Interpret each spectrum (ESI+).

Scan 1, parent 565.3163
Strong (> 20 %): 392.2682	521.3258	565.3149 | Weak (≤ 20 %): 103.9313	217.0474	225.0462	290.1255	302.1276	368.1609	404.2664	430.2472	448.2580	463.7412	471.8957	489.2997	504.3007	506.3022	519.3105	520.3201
Not annotated. Eluted at 4379 s.

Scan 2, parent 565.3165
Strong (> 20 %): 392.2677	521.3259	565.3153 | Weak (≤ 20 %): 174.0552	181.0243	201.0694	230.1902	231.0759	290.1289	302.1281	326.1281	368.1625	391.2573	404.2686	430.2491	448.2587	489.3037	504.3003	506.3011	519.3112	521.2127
Unknown. Eluted at 4383 s.

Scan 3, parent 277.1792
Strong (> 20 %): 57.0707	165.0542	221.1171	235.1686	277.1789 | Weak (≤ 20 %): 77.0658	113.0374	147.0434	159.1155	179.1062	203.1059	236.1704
Composition C17H25O3+; not identified further. Eluted at 4382 s.
Possible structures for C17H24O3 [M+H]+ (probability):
CC(=O)OC=C1C=C(C(C)(C)C)C(=O)C(C(C)(C)C)=C1, p=0.26
(3,6-ditert-butyl-2-formylphenyl) acetate, CC(=O)Oc1c(C(C)(C)C)ccc(C(C)(C)C)c1C=O, p=0.03
not listed, p=0.71
Peak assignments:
57.0707 C4H9+
147.0434 C9H7O2+
159.1155 C12H15+
165.0542 C9H9O3+
179.1062 C11H15O2+ (C6H10O lost)
203.1059 C13H15O2+ (C4H10O lost)
221.1171 C13H17O3+ (C4H8 lost)
235.1686 C15H23O2+ (C2H2O lost)
277.1789 C17H25O3+ (precursor)

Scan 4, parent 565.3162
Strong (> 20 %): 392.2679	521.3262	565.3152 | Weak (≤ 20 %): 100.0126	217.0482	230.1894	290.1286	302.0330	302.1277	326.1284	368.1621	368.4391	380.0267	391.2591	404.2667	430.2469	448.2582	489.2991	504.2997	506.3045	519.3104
Not annotated. Eluted at 4382 s.

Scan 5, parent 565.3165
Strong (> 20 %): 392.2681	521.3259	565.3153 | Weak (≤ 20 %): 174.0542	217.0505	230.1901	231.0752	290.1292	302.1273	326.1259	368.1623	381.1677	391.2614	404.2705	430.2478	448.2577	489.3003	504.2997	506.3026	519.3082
Unknown. Eluted at 4384 s.

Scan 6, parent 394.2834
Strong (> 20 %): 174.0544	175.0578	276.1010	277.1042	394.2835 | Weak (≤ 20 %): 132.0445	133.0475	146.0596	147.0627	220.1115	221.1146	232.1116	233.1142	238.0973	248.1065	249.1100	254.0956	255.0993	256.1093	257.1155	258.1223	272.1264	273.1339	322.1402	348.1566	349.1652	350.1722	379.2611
Not annotated. Eluted at 4382 s.

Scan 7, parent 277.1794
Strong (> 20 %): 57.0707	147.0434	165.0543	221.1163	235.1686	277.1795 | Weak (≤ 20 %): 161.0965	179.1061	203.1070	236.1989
Composition C17H25O3+; not identified further. Eluted at 4385 s.
Possible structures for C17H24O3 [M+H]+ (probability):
CC(=O)OC=C1C=C(C(C)(C)C)C(=O)C(C(C)(C)C)=C1, p=0.26
(3,6-ditert-butyl-2-formylphenyl) acetate, CC(=O)Oc1c(C(C)(C)C)ccc(C(C)(C)C)c1C=O, p=0.03
not listed, p=0.71
Peak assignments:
57.0707 C4H9+
147.0434 C9H7O2+
161.0965 C11H13O+
165.0543 C9H9O3+
179.1061 C11H15O2+ (C6H10O lost)
203.1070 C13H15O2+ (C4H10O lost)
221.1163 C13H17O3+ (C4H8 lost)
235.1686 C15H23O2+ (C2H2O lost)
277.1795 C17H25O3+ (precursor)

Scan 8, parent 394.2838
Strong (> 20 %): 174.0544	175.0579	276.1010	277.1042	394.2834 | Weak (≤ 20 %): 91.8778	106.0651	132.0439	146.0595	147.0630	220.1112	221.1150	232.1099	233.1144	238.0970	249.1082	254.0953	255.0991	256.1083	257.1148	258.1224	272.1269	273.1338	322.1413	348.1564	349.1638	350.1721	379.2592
Unknown. Eluted at 4383 s.

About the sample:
Organism or sample type: Streptomyces coelicolor
Mass spectrometer: Diones UltiMate 3000
Preparation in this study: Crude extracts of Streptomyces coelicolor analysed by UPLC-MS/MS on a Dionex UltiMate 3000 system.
Dataset: Streptomyces data August 2019
MassIVE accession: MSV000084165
